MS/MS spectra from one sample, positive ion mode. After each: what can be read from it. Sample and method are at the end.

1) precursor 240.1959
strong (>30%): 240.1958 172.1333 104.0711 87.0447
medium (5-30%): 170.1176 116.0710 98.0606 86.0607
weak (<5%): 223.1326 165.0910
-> Ion C14H26NO2+, likely [M+H]+ of C14H25NO2; structure open. Eluted at 294 s.
Possible structures for C14H25NO2 [M+H]+ (probability): CC(C)=CCN(CC=C(C)C)CCCC(=O)O (in silico) (11%); none of these (89%)
Annotated peaks: m/z 86.0607 C4H8NO+; m/z 87.0447 C4H7O2+; m/z 98.0606 C5H8NO+; m/z 104.0711 C4H10NO2+; m/z 116.0710 C5H10NO2+; m/z 170.1176 C9H16NO2+ loss of C5H10; m/z 172.1333 C9H18NO2+ loss of C5H8; m/z 240.1958 precursor

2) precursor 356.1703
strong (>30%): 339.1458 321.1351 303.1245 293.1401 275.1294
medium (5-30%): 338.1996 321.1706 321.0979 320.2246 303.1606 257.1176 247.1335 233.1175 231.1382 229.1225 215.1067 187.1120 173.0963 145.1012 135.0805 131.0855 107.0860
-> Ion C17H26NO7+, likely [M+NH4]+ of C17H22O7; structure open. Eluted at 295 s.
Annotated peaks: m/z 107.0860 C8H11+; m/z 131.0855 C10H11+; m/z 135.0805 C9H11O+; m/z 173.0963 C12H13O+; m/z 187.1120 C13H15O+; m/z 215.1067 C14H15O2+; m/z 229.1225 C15H17O2+; m/z 231.1382 C15H19O2+; m/z 233.1175 C14H17O3+; m/z 247.1335 C15H19O3+; m/z 257.1176 C16H17O3+ loss of CH9NO4; m/z 275.1294 C16H19O4+ loss of CH7NO3; m/z 293.1401 C16H21O5+ loss of CH5NO2; m/z 303.1245 C17H19O5+ loss of 2 H2O + NH3; m/z 321.1351 C17H21O6+ loss of H2O + NH3; m/z 339.1458 C17H23O7+ loss of NH3

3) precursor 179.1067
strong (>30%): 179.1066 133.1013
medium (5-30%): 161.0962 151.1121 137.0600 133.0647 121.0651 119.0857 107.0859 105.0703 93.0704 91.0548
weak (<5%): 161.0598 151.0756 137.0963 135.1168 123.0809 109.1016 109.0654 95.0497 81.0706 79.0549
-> Composition C11H15O2+; not identified further. Eluted at 295 s.
Annotated peaks: m/z 79.0549 C6H7+; m/z 81.0706 C6H9+ loss of C5H6O2; m/z 91.0548 C7H7+ loss of C4H8O2; m/z 93.0704 C7H9+ loss of C4H6O2; m/z 95.0497 C6H7O+ loss of C5H8O; m/z 105.0703 C8H9+ loss of C3H6O2; m/z 107.0859 C8H11+ loss of C3H4O2; m/z 109.0654 C7H9O+ loss of C4H6O; m/z 109.1016 C8H13+ loss of C3H2O2; m/z 119.0857 C9H11+ loss of C2H4O2; m/z 121.0651 C8H9O+ loss of C3H6O; m/z 123.0809 C8H11O+ loss of C3H4O; m/z 133.0647 C9H9O+ loss of C2H6O; m/z 135.1168 C10H15+ loss of CO2; m/z 137.0600 C8H9O2+ loss of C3H6; m/z 137.0963 C9H13O+ loss of C2H2O; m/z 151.0756 C9H11O2+ loss of C2H4; m/z 151.1121 C10H15O+ loss of CO; m/z 161.0962 C11H13O+ loss of H2O; m/z 179.1066 precursor

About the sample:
Source given for the study: environmental samples
Acquired on: Q Exactive
Study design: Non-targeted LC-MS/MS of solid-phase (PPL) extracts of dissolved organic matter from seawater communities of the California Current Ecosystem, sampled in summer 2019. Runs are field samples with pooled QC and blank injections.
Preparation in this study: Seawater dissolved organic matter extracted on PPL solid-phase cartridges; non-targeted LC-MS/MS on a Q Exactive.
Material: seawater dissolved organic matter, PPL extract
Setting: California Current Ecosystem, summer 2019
Extract: PPL solid-phase extraction
Project: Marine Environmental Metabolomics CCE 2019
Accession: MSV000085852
